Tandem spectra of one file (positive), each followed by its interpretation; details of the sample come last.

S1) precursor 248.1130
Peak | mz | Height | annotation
1 | 248.1144 | 100 | C10H18NO6+ precursor
2 | 231.0730 | 4 | 
3 | 230.1363 | 5 | 
4 | 230.1026 | 28 | C10H16NO5+ (H2O lost)
5 | 230.0473 | 4 | 
6 | 212.0915 | 8 | C10H14NO4+ (2 H2O lost)
7 | 202.1078 | 5 | C9H16NO4+ (CH2O2 lost)
8 | 185.0709 | 4 | 
9 | 140.0708 | 4 | C7H10NO2+
10 | 133.0320 | 7 | 
11 | 130.0865 | 4 | C6H12NO2+
12 | 128.0707 | 5 | C6H10NO2+
13 | 116.0709 | 9 | C5H10NO2+
14 | 114.0552 | 5 | C5H8NO2+
15 | 110.0714 | 6 | 
16 | 107.0496 | 5 | C7H7O+
17 | 98.0607 | 4 | C5H8NO+
18 | 86.0970 | 7 | C5H12N+
19 | 86.0607 | 6 | C4H8NO+
20 | 85.0290 | 6 | C4H5O2+
21 | 84.0814 | 19 | C5H10N+
22 | 81.0342 | 12 | C5H5O+
-> C10H18NO6+; most likely C10H17NO6 as [M+H]+. No structure assigned. Eluted at 20 s.
Chance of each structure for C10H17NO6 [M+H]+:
  O=C(NC1CC1)C1OC(CO)C(O)C(O)C1O: 6%
  OCC1OC2ON3CCC(O)C3C2C(O)C1O: 5%
  C=CC(=O)N(C)C1C(O)OC(CO)C(O)C1O: 4%
  1-[(2,3,4,5-tetrahydroxyoxan-2-yl)methyl]pyrrolidin-2-one, O=C1CCCN1CC1(O)OCC(O)C(O)C1O: 3%
  other: 82%

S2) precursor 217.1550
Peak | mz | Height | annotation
1 | 217.1543 | 30 | C10H21N2O3+ precursor
2 | 200.1283 | 100 | C10H18NO3+ (NH3 lost)
3 | 154.1227 | 35 | C9H16NO+ (CH5NO2 lost)
4 | 118.0866 | 13 | C5H12NO2+ (C5H9NO lost)
5 | 116.0710 | 7 | C5H10NO2+
6 | 100.0762 | 29 | C5H10NO+
7 | 84.0814 | 7 | C5H10N+
-> C10H21N2O3+; most likely C10H20N2O3 as [M+H]+. No structure assigned. Eluted at 21 s.
Chance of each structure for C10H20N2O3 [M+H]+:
  2-(5-aminopentanoylamino)-3-methylbutanoic acid, CC(C)C(NC(=O)CCCCN)C(=O)O: 15%
  other: 85%

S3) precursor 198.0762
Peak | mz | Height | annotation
1 | 198.0760 | 100 | C9H12NO4+ precursor
2 | 180.0654 | 9 | C9H10NO3+ (H2O lost)
3 | 170.0812 | 13 | C8H12NO3+ (CO lost)
4 | 162.0547 | 2 | C9H8NO2+ (2 H2O lost)
5 | 156.0770 | 5 | 
6 | 154.0511 | 11 | C7H8NO3+ (C2H4O lost)
7 | 152.0820 | 7 | 
8 | 152.0705 | 8 | C8H10NO2+ (CH2O2 lost)
9 | 152.0373 | 5 | 
10 | 150.0552 | 2 | C8H8NO2+ (CH4O2 lost)
11 | 146.0365 | 2 | C9H6O2+•
12 | 145.0371 | 5 | 
13 | 138.0549 | 2 | C7H8NO2+ (C2H4O2 lost)
14 | 136.0394 | 3 | C7H6NO2+ (C2H6O2 lost)
15 | 133.9681 | 2 | 
16 | 124.0759 | 10 | C7H10NO+ (C2H2O3 lost)
17 | 116.0709 | 7 | C5H10NO2+ (C4H2O2 lost)
18 | 114.0552 | 5 | C5H8NO2+ (C4H4O2 lost)
19 | 112.0396 | 2 | C5H6NO2+ (C4H6O2 lost)
20 | 110.0717 | 9 | 
21 | 86.0969 | 2 | 
22 | 84.0814 | 4 | C5H10N+
-> The ion is C9H12NO4+. Eluted at 23 s.
Chance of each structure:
  Succinyl-L-proline, O=C(O)CCC(=O)N1CCCC1C(=O)O as [M+H-H2O]+: 13%
  O=CC=CC(=O)N1CCCC1C(=O)O as [M+H]+ (in silico): 6%
  other: 81%

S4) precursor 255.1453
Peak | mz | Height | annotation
1 | 238.1188 | 100 | C11H16N3O3+ (NH3 lost)
2 | 196.1162 | 8 | 
3 | 195.1130 | 94 | C10H15N2O2+ (CH4N2O lost)
4 | 167.1180 | 9 | C9H15N2O+ (C2H4N2O2 lost)
5 | 123.0557 | 7 | C6H7N2O+
6 | 116.0710 | 5 | C5H10NO2+
7 | 98.0606 | 5 | C5H8NO+
8 | 84.0814 | 11 | C5H10N+
-> C11H19N4O3+; most likely C11H18N4O3 as [M+H]+. No structure assigned. Eluted at 24 s.
Chance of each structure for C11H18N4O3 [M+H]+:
  NC(=O)NCCCC1NC(=O)C2CCCN2C1=O (in silico): 22%
  other: 78%

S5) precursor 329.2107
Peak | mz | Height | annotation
1 | 329.2115 | 100 | C21H29O3+ precursor
2 | 311.1999 | 20 | 
3 | 283.2055 | 20 | C20H27O+ (CH2O2 lost)
4 | 265.1956 | 16 | C20H25+ (CH2O2 + H2O lost)
5 | 254.2029 | 88 | C19H26+•
6 | 253.1949 | 84 | C19H25+ (C2H4O3 lost)
7 | 239.1797 | 11 | 
8 | 233.1172 | 25 | 
9 | 171.1170 | 9 | C13H15+
10 | 164.0708 | 8 | 
11 | 159.1166 | 29 | C12H15+
12 | 157.1014 | 11 | C12H13+
13 | 147.1169 | 40 | C11H15+
14 | 145.1012 | 26 | C11H13+
15 | 135.1170 | 10 | 
16 | 133.1017 | 10 | C10H13+
17 | 131.0858 | 8 | C10H11+
18 | 121.1015 | 11 | 
19 | 119.0861 | 8 | C9H11+
20 | 105.0703 | 11 | C8H9+
21 | 93.0703 | 11 | C7H9+
22 | 81.0706 | 8 | C6H9+
-> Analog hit: a known compound | CC1(C(=O)O)CCCC2(C)C1CCC13CC(CCC21)C1(CO)OC31 | [M+H-H2O]+ | delta +12.0000 | +C. (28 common, 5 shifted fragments) That gives C21H29O3+. Treat the relationship as a lead only. Eluted at 239 s.

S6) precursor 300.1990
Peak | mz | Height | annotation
1 | 300.2011 | 8 | C16H30NO2S+ precursor
2 | 283.1725 | 51 | C16H27O2S+ (NH3 lost)
3 | 282.2786 | 7 | 
4 | 223.1696 | 8 | C14H23O2+ (C2H7NS lost)
5 | 205.1591 | 14 | C14H21O+ (C2H9NOS lost)
6 | 187.1487 | 17 | C14H19+
7 | 177.1644 | 7 | C13H21+
8 | 163.1482 | 100 | C12H19+
9 | 161.1326 | 12 | C12H17+
10 | 153.0911 | 7 | C9H13O2+
11 | 139.0753 | 11 | C8H11O2+
12 | 135.0804 | 9 | C9H11O+
13 | 125.0596 | 10 | C7H9O2+
14 | 123.1166 | 10 | C9H15+
15 | 121.1014 | 22 | 
16 | 121.0651 | 7 | C8H9O+
17 | 109.1015 | 8 | C8H13+
18 | 107.0859 | 26 | C8H11+
19 | 95.0861 | 20 | C7H11+
20 | 93.0704 | 37 | C7H9+
21 | 81.0706 | 21 | C6H9+
22 | 79.0548 | 19 | C6H7+
-> The ion is C16H30NO2S+. Eluted at 283 s.

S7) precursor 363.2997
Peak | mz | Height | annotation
1 | 363.3008 | 100 | C22H39N2O2+ precursor
2 | 346.2737 | 62 | C22H36NO2+ (NH3 lost)
3 | 343.2166 | 5 | 
4 | 339.2305 | 5 | 
5 | 292.2265 | 28 | 
6 | 275.2021 | 15 | 
7 | 257.1899 | 10 | 
8 | 247.2063 | 7 | C17H27O+
9 | 229.1956 | 7 | C17H25+
10 | 187.1130 | 5 | C13H15O+
11 | 177.0920 | 6 | C11H13O2+
12 | 173.1342 | 5 | 
13 | 167.0704 | 12 | 
14 | 165.0905 | 5 | C10H13O2+
15 | 163.0750 | 10 | C10H11O2+
16 | 151.0757 | 15 | C9H11O2+
17 | 145.1017 | 9 | C11H13+
18 | 135.1167 | 6 | 
19 | 119.0860 | 5 | C9H11+
20 | 109.1014 | 5 | C8H13+
21 | 107.0863 | 7 | C8H11+
22 | 79.0549 | 5 | C6H7+
-> The ion is C22H39N2O2+. Eluted at 283 s.

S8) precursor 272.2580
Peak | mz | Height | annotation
1 | 254.2478 | 100 | C16H32NO+ (H2O lost)
2 | 236.2373 | 10 | C16H30N+ (2 H2O lost)
3 | 224.2373 | 16 | C15H30N+ (CH4O2 lost)
4 | 95.0861 | 5 | C7H11+
5 | 81.0705 | 4 | C6H9+
-> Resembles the [M+H]+ spectrum of 1-(hydroxyamino)pentadecan-2-ol (CCCCCCCCCCCCCC(O)CNO, m/z 260.2584); the precursor differs by +C. (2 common, 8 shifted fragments) Formula C16H33NO2, [M+H]+. The link is tentative. Eluted at 296 s.

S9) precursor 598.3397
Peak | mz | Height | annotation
1 | 355.2616 | 14 | 
2 | 208.0639 | 100 | C7H14NO4S+
3 | 162.0583 | 52 | C6H12NO2S+
4 | 133.0317 | 16 | C5H9O2S+
5 | 114.0552 | 13 | C5H8NO2+
-> C31H52NO8S+; most likely C31H51NO8S as [M+H]+. No structure assigned. Likely class: Steroids and steroid derivatives. Eluted at 299 s.
Chance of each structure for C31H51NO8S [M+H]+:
  CSCCC(NCC(=O)OC1CCC2(C)C(C1)CC(O)C1C2CC(O)C2(C)C(C(C)CCC(=O)O)CCC12)C(=O)O (in silico): 17%
  other: 83%

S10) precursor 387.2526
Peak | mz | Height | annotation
1 | 387.2530 | 100 | C24H35O4+ precursor
2 | 369.2421 | 80 | C24H33O3+ (H2O lost)
3 | 351.2309 | 23 | 
4 | 341.2476 | 13 | 
5 | 333.2217 | 12 | C24H29O+ (3 H2O lost)
6 | 323.2372 | 7 | 
7 | 227.1432 | 7 | C16H19O+
8 | 181.1225 | 7 | C11H17O2+
9 | 177.1272 | 7 | C12H17O+
10 | 175.1114 | 18 | C12H15O+
11 | 173.0959 | 11 | C12H13O+
12 | 159.1167 | 10 | C12H15+
13 | 157.1011 | 7 | C12H13+
14 | 147.1167 | 12 | C11H15+
15 | 145.1013 | 13 | C11H13+
16 | 135.1164 | 9 | 
17 | 133.1011 | 10 | C10H13+
18 | 121.1014 | 7 | 
19 | 107.0860 | 9 | C8H11+
20 | 105.0704 | 12 | C8H9+
21 | 93.0704 | 6 | C7H9+
22 | 81.0705 | 8 | C6H9+
-> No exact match. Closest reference: Muricholic acid, CC(CCC(=O)O)C1CCC2C3C(O)C(O)C4CC(O)CCC4(C)C3CCC12C ([M+H-2H2O]+ 373.2737), shifted by +13.9793 (+O -H2). 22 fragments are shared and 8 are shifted. That gives C24H35O4+. Treat the relationship as a lead only. Eluted at 303 s.

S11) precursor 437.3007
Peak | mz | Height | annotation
1 | 419.2902 | 100 | C24H39N2O4+ (H2O lost)
2 | 401.2794 | 88 | C24H37N2O3+ (2 H2O lost)
3 | 342.2438 | 20 | C22H32NO2+ (C2H9NO3 lost)
4 | 273.1853 | 14 | C18H25O2+
5 | 255.1747 | 10 | 
6 | 245.1901 | 21 | C17H25O+
7 | 227.1792 | 9 | C17H23+
8 | 189.1277 | 9 | C13H17O+
9 | 185.0955 | 9 | C13H13O+
10 | 175.1125 | 11 | C12H15O+
11 | 175.0757 | 17 | C11H11O2+
12 | 163.0756 | 14 | C10H11O2+
13 | 161.0960 | 9 | C11H13O+
14 | 151.0754 | 13 | C9H11O2+
15 | 149.0965 | 9 | C10H13O+
16 | 147.0806 | 17 | C10H11O+
17 | 129.1025 | 32 | C6H13N2O+
18 | 123.1175 | 8 | C9H15+
19 | 119.0855 | 9 | C9H11+
20 | 112.0760 | 70 | C6H10NO+
21 | 95.0860 | 11 | C7H11+
22 | 81.0705 | 15 | C6H9+
-> Tentative composition C24H41N2O5+. Eluted at 310 s.

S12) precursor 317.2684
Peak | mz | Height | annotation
1 | 281.2474 | 53 | C18H33O2+ (2 H2O lost)
2 | 263.2369 | 75 | C18H31O+ (3 H2O lost)
3 | 245.2263 | 64 | C18H29+ (H8O4 lost)
4 | 180.1019 | 83 | 
5 | 175.1480 | 21 | 
6 | 163.1484 | 21 | C12H19+
7 | 161.1324 | 26 | C12H17+
8 | 149.1326 | 33 | C11H17+
9 | 147.1170 | 28 | C11H15+
10 | 135.1169 | 30 | 
11 | 133.1013 | 27 | C10H13+
12 | 123.1170 | 21 | C9H15+
13 | 121.1014 | 37 | 
14 | 119.0857 | 19 | C9H11+
15 | 111.1171 | 47 | C8H15+
16 | 109.1015 | 47 | C8H13+
17 | 107.0860 | 24 | C8H11+
18 | 97.1016 | 100 | C7H13+
19 | 95.0861 | 58 | C7H11+
20 | 93.0703 | 21 | C7H9+
21 | 83.0861 | 85 | C6H11+
22 | 81.0705 | 55 | C6H9+
-> C18H37O4+; most likely C18H36O4 as [M+H]+. No structure assigned. Likely class: Fatty Acyls. Eluted at 318 s.

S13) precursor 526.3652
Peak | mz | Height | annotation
1 | 385.3450 | 12 | 
2 | 367.3343 | 5 | 
3 | 161.1329 | 10 | C12H17+
4 | 149.1326 | 4 | C11H17+
5 | 149.0960 | 4 | C10H13O+
6 | 147.1170 | 6 | C11H15+
7 | 142.0265 | 100 | C2H9NO4P+
8 | 135.1170 | 7 | 
9 | 109.1017 | 8 | C8H13+
10 | 95.0863 | 7 | C7H11+
11 | 81.0706 | 5 | C6H9+
-> Ion C29H53NO5P+; neutral C29H52NO5P, RDBE 5; structure open. Eluted at 327 s.

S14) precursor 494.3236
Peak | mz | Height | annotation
1 | 494.3249 | 10 | C24H49NO7P+ precursor
2 | 476.3145 | 7 | C24H47NO6P+ (H2O lost)
3 | 353.3054 | 6 | C22H41O3+
4 | 339.2895 | 100 | C21H39O3+
5 | 109.1015 | 5 | C8H13+
6 | 95.0861 | 11 | C7H11+
7 | 83.0862 | 6 | C6H11+
8 | 81.0706 | 8 | C6H9+
9 | 76.0764 | 13 | C3H10NO+
-> C24H49NO7P+; most likely C24H48NO7P as [M+H]+. No structure assigned. Likely class: Glycerophospholipids. Eluted at 369 s.
Chance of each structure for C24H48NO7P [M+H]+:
  CCCCCCCCC=CCCCCCCCC(=O)OCC(O)COP(=O)(O)OCCNC (in silico): 14%
  CCCCCCCCC=CCCCCCCCC(=O)OC(CO)COP(=O)(O)OCCNC (in silico): 8%
  other: 78%

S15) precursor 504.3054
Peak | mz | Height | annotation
1 | 504.3058 | 7 | C23H48NNaO7P+ precursor
2 | 463.2137 | 16 | 
3 | 447.2484 | 100 | C20H41NaO7P+ (C3H7N lost)
4 | 429.2383 | 33 | C20H39NaO6P+ (C3H9NO lost)
5 | 327.2895 | 29 | C20H39O3+
6 | 195.0028 | 8 | C3H9NaO6P+
7 | 149.0965 | 8 | C10H13O+
8 | 120.9664 | 8 | 
-> C23H48NNaO7P+; most likely C23H48NO7P as [M+Na]+. No structure assigned. Likely class: Glycerophospholipids. Eluted at 370 s.
Chance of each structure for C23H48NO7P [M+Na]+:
  CCCCCCCCCCCCCCCCC(=O)OCC(O)COP(=O)(O)OCCNC (in silico): 21%
  other: 79%

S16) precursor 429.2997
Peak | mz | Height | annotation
1 | 165.0911 | 21 | C10H13O2+
2 | 149.0962 | 15 | C10H13O+
3 | 137.0598 | 100 | C8H9O2+
-> The ion is C27H41O4+. Eluted at 404 s.

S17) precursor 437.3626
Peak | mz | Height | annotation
1 | 419.3526 | 26 | C27H47O3+ (H2O lost)
2 | 401.3417 | 28 | C27H45O2+ (2 H2O lost)
3 | 177.0915 | 5 | C11H13O2+
4 | 163.0754 | 40 | C10H11O2+
5 | 149.0597 | 23 | C9H9O2+
6 | 137.0597 | 26 | C8H9O2+
7 | 123.0443 | 100 | C7H7O2+
8 | 97.1017 | 8 | C7H13+
9 | 83.0862 | 8 | C6H11+
-> C27H49O4+; most likely C27H48O4 as [M+H]+. No structure assigned. Eluted at 414 s.
Chance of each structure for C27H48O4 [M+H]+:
  OCCCCCCCCCCCCCCCCCCCC(O)Cc1cc(O)cc(O)c1 (in silico): 7%
  CCCCCCC(O)C(O)CCCCCCCCCCCCCc1cc(O)cc(O)c1 (in silico): 6%
  other: 87%

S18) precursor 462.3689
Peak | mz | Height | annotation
1 | 462.3708 | 10 | C27H48N3O3+ precursor
2 | 444.3598 | 100 | C27H46N3O2+ (H2O lost)
3 | 426.3491 | 29 | C27H44N3O+ (2 H2O lost)
4 | 205.1224 | 13 | C13H17O2+
5 | 166.0943 | 7 | 
6 | 165.0911 | 96 | C10H13O2+
7 | 164.0833 | 43 | C10H12O2+•
8 | 136.0883 | 4 | 
-> Ion C27H48N3O3+; neutral C27H47N3O3, RDBE 6; structure open. Eluted at 441 s.

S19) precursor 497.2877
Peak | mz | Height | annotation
1 | 461.2640 | 5 | 
2 | 325.2736 | 100 | C20H37O3+
3 | 155.0104 | 20 | C3H8O5P+
4 | 135.1169 | 4 | 
5 | 121.1011 | 6 | 
6 | 109.1016 | 5 | C8H13+
7 | 98.9846 | 15 | H4O4P+
8 | 97.1017 | 5 | C7H13+
9 | 95.0860 | 10 | C7H11+
10 | 83.0862 | 7 | C6H11+
11 | 81.0704 | 8 | C6H9+
-> C23H46O9P+; most likely C23H45O9P as [M+H]+. No structure assigned. Likely class: Glycerophospholipids. Eluted at 464 s.

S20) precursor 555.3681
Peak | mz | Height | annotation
1 | 237.1118 | 10 | C13H17O4+
2 | 231.1010 | 6 | 
3 | 197.0809 | 100 | C10H13O4+
4 | 181.0869 | 5 | C10H13O3+
5 | 151.0757 | 4 | C9H11O2+
6 | 135.1169 | 5 | 
7 | 123.1174 | 7 | C9H15+
8 | 121.1015 | 5 | 
9 | 109.1017 | 8 | C8H13+
10 | 95.0860 | 12 | C7H11+
11 | 81.0705 | 6 | C6H9+
-> The ion is C34H51O6+. Eluted at 484 s.

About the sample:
Source: Mus musculus
MS platform: Q Exactive
Study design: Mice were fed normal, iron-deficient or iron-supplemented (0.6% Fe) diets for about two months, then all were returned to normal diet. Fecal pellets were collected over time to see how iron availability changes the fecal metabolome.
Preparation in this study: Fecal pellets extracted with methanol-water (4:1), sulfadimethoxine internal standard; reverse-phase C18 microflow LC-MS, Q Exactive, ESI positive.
Health: healthy
Method: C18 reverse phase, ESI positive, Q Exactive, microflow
Treatment: iron-deficient diet
Extract: methanol-water (4:1)
Diet phase: returned to normal diet
Material: feces
Time: day 19
Project: 09182020 Mouse diet study microflow
Tags: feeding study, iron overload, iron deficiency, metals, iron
